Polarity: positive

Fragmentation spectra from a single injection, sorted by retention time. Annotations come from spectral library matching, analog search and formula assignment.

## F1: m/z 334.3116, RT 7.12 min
81.072|0.08
93.072|0.04
95.087|0.13 C7H11+
98.061|0.08 C5H8NO+
107.049|0.03 C7H7O+
109.066|0.04 C7H9O+
110.062|0.03
121.063|0.04
121.103|0.07 C9H13+
123.117|0.09 C9H15+
135.118|0.06 C10H15+ (C12H25NO lost)
140.106|0.05
154.122|0.05
161.132|0.03 C12H17+ (C10H23NO lost)
166.124|0.07 C10H16NO+ (C12H24 lost)
168.140|0.04 C10H18NO+ (C12H22 lost)
196.172|0.03
250.252|0.04
334.311|1.00 C22H40NO+ precursor
ID: Ion formula C22H40NO+; adduct and structure open. Estimated probability 0.93.

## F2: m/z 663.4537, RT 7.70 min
133.102|0.02
136.064|0.04
267.127|0.02
284.813|0.02
298.276|0.05
311.296|0.05
312.294|0.03
327.078|0.02 C18H16O4P+
363.175|0.03
383.143|0.08 C22H24O4P+
384.151|0.03
439.206|0.36 C26H32O4P+
440.208|0.07
495.268|1.00 C30H40O4P+ (C12H24 lost)
496.271|0.36
497.269|0.05
506.497|0.02
524.504|0.28
525.511|0.07
551.328|0.56
552.333|0.21
553.338|0.05
607.393|0.34 C38H56O4P+ (C4H8 lost)
608.392|0.17
609.401|0.03
648.627|0.04
661.459|0.04
663.460|0.13 C42H64O4P+ precursor
ID: Neutral formula C42H63O4P ([M+H]+); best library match Tris(2,4-di-tert-butylphenyl)phosphate, SMILES CC(C)(C)c1ccc(OP(=O)(Oc2ccc(C(C)(C)C)cc2C(C)(C)C)Oc2ccc(C(C)(C)C)cc2C(C)(C)C)c(C(C)(C)C)c1. Compound class: Organic phosphoric acids and derivatives.

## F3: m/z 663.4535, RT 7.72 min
95.085|0.03
136.062|0.02
184.897|0.02
298.275|0.03
311.299|0.07
312.294|0.05
383.141|0.10 C22H24O4P+
439.204|0.34 C26H32O4P+
440.207|0.14
495.266|1.00 C30H40O4P+ (C12H24 lost)
496.270|0.42
497.270|0.05
506.487|0.03
524.506|0.12
525.505|0.05
551.327|0.78
552.334|0.26
553.327|0.05
607.391|0.34
608.395|0.11
609.395|0.03
648.625|0.05
660.454|0.02
660.610|0.02
661.447|0.03
663.453|0.12
ID: Putatively Tris(2,4-di-tert-butylphenyl)phosphate (C42H63O4P, [M+H]+): CC(C)(C)c1ccc(OP(=O)(Oc2ccc(C(C)(C)C)cc2C(C)(C)C)Oc2ccc(C(C)(C)C)cc2C(C)(C)C)c(C(C)(C)C)c1

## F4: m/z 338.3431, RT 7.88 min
69.071|0.54 C5H9+
79.055|0.22 C6H7+
81.071|0.41 C6H9+
83.087|1.00 C6H11+
85.102|0.22 C6H13+
86.061|0.24 C4H8NO+
93.071|0.51 C7H9+
95.087|0.73 C7H11+
97.066|0.52 C6H9O+
97.102|0.96 C7H13+
100.077|0.54 C5H10NO+
107.087|0.59 C8H11+
109.102|0.43 C8H13+
111.081|0.53 C7H11O+
111.117|0.32 C8H15+
114.092|0.59 C6H12NO+
121.102|0.64 C9H13+
125.097|0.37 C8H13O+
128.108|0.35 C7H14NO+
135.118|0.81 C10H15+
139.113|0.31 C9H15O+ (C13H29N lost)
142.124|0.25 C8H16NO+ (C14H28 lost)
149.133|0.66 C11H17+ (C11H27NO lost)
163.149|0.31 C12H19+ (C10H25NO lost)
296.333|0.22 C20H42N+ (C2H2O lost)
303.306|0.32 C22H39+ (H2O + NH3 lost)
321.316|0.29 C22H41O+ (NH3 lost)
338.342|0.49 C22H44NO+ precursor
ID: Ion formula C22H44NO+; adduct and structure open. Estimated probability 1.00.

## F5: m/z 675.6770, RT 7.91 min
83.087|0.05 C6H11+
95.086|0.04 C7H11+
97.102|0.07 C7H13+
109.102|0.05 C8H13+
111.082|0.03
111.118|0.07 C8H15+
114.092|0.06 C6H12NO+
121.102|0.05 C9H13+
123.118|0.04
125.133|0.03
128.108|0.06 C7H14NO+
135.118|0.07 C10H15+
142.124|0.05 C8H16NO+
149.133|0.07 C11H17+
156.139|0.04 C9H18NO+
163.149|0.05 C12H19+
170.155|0.04
177.165|0.03
198.186|0.03
212.202|0.04
226.218|0.04
268.265|0.03
303.306|0.18 C22H39+
304.309|0.05
321.316|0.30 C22H41O+
322.320|0.07
338.343|1.00 C22H44NO+
339.346|0.26
ID: Ion formula C44H87N2O2+; adduct and structure open. Likely class: Fatty Acyls. Estimated probability 0.99.

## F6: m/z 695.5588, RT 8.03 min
109.094|0.05
129.068|0.05
147.117|0.14 C11H15+
157.102|0.19 C12H13+
159.118|0.12 C12H15+
171.119|0.06 C13H15+
219.174|0.05 C15H23O+
253.196|1.00 C19H25+
254.200|0.13
284.811|0.05
311.306|0.04
321.237|0.06
522.531|0.05
535.452|0.17
559.517|0.07
560.516|0.05
677.551|0.13 C40H73N2O6+ (H2O lost)
693.503|0.30
ID: Formula C40H74N2O7 ([M+H]+), rings plus double bonds: 5. No structure assigned.

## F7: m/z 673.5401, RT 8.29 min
109.102|0.02
121.102|0.03
125.097|0.04
145.103|0.07 C11H13+
147.118|0.04
149.133|0.06 C11H17+
161.134|0.02
163.149|0.03
189.164|0.02
199.149|0.03
201.164|0.04
213.165|0.02
215.181|0.07 C16H23+
227.143|0.07 C16H19O+
245.154|0.16 C16H21O2+
246.158|0.03
255.175|0.02
259.171|0.03
265.253|0.04
309.259|0.50 C23H33+
310.262|0.14
319.243|0.06 C24H31+
337.253|0.34 C24H33O+
338.257|0.10
355.264|1.00 C24H35O2+
356.267|0.31
357.277|0.07
373.274|0.08 C24H37O3+
ID: C42H73O6+; most likely C42H72O6 as [M+H]+. No structure assigned. Likely class: Steroids and steroid derivatives. Estimated probability 0.96.
Structure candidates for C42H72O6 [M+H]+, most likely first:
- CCCCCCC(O)CCCCCCCCCCC(=O)OC1CCC2(C)C(CCC3C2CC(=O)C2(C)C(C(C)CCC(=O)O)CCC32)C1 (in silico), p=9%
- CCCCCCCCC=CCCCCCCCC(=O)OC1CCC2(C)C(C1)CC(O)C1C2CC(O)C2(C)C(C(C)CCC(=O)O)CCC12, p=7%
- other, p=84%

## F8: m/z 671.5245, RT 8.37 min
83.086|0.06 C6H11+
133.101|0.07 C10H13+
135.117|0.06 C10H15+
141.129|0.11
147.117|0.06 C11H15+
149.133|0.07 C11H17+
201.166|0.06 C15H21+
215.181|0.15 C16H23+
227.144|0.06 C16H19O+
241.160|0.05 C17H21O+
245.155|0.12 C16H21O2+
245.226|0.11
253.196|0.05 C19H25+
253.256|0.11
255.179|0.05
259.169|0.05
263.240|0.05
281.249|0.19 C18H33O2+
299.257|0.17
309.260|0.58 C23H33+
310.261|0.13
319.243|0.05 C24H31+
337.254|0.31 C24H33O+
338.260|0.10
355.264|1.00 C24H35O2+
356.266|0.30
357.275|0.07
373.275|0.11 C24H37O3+
ID: C42H71O6+; most likely C42H70O6 as [M+H]+. No structure assigned. Likely class: Steroids and steroid derivatives. Estimated probability 0.93.

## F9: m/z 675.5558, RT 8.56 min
135.117|0.05 C10H15+
147.117|0.03
149.133|0.06 C11H17+
161.134|0.04
163.149|0.05 C12H19+
175.149|0.04 C13H19+
177.165|0.03
189.165|0.02
193.124|0.03
195.140|0.03
201.164|0.03
215.180|0.05 C16H23+
221.155|0.04 C14H21O2+
229.196|0.02
243.211|0.03
247.170|0.05 C16H23O2+
247.242|0.06 C18H31+
261.187|0.06 C17H25O2+
265.253|0.10 C18H33O+
275.202|0.05 C18H27O2+
283.264|0.09 C18H35O2+
311.274|0.05 C23H35+
321.258|0.05 C24H33+
339.270|0.13 C24H35O+
340.273|0.03
357.280|1.00 C24H37O2+
358.283|0.30
359.286|0.04
ID: Ion formula C42H75O6+; adduct and structure open. Likely class: Steroids and steroid derivatives. Estimated probability 0.90.

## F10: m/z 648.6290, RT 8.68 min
123.115|0.02
252.269|0.11 C17H34N+
253.275|0.02
264.270|1.00 C18H34N+
265.274|0.28
266.285|0.02
282.280|0.15 C18H36NO+
283.286|0.02
407.252|0.02
612.609|0.02
630.618|0.04
645.504|0.05
646.508|0.04
ID: Lipid: Cer 18:1;O2/24:1 (C42H81NO3, [M+H]+).

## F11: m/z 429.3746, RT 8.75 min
131.088|0.04
135.084|0.04
137.096|0.04
149.097|0.15 C10H13O+
151.077|0.05 C9H11O2+
159.119|0.03
163.074|0.03
163.112|0.17 C11H15O+
164.116|0.05
165.092|1.00 C10H13O2+
166.096|0.17
167.070|0.06
173.135|0.03
175.112|0.06
177.091|0.20 C11H13O2+
177.130|0.03
187.113|0.04
191.108|0.13 C12H15O2+
201.130|0.05
203.110|0.03
205.123|0.16 C13H17O2+
206.125|0.03
215.143|0.03
219.139|0.10 C14H19O2+
233.154|0.06 C15H21O2+ (C14H28 lost)
401.344|0.03
427.350|0.03
429.372|0.15 C29H49O2+ precursor
ID: Ion formula C29H49O2+; adduct and structure open. Likely class: Prenol lipids. Estimated probability 0.99.
Structure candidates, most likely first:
- Cc1c(C)c2c(c(C)c1O)C=CC(C)(CCCC(C)CCCC(C)CCCC(C)C)O2 as [M+H]+, p=12%
- Tocopherylquinone, CC1=C(C)C(=O)C(CCC(C)(O)CCCC(C)CCCC(C)CCCC(C)C)=C(C)C1=O as [M+H-H2O]+, p=9%
- Cc1c(C)c2c(c(C)c1O)CCC(C)(CCCC(C)CCCC(C)CCCC(C)(C)O)O2 as [M+H-H2O]+, p=4%
- 13-hydroxy-alpha-tocopherol, Cc1c(C)c2c(c(C)c1O)CCC(C)(CCCC(C)CCCC(C)CCCC(C)CO)O2 as [M+H-H2O]+, p=3%
- other, p=72%

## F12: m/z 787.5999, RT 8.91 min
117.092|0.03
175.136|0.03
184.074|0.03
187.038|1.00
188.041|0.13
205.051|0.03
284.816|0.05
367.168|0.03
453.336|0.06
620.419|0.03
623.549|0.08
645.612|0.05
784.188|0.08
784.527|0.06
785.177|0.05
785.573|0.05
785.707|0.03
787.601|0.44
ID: Unassigned.
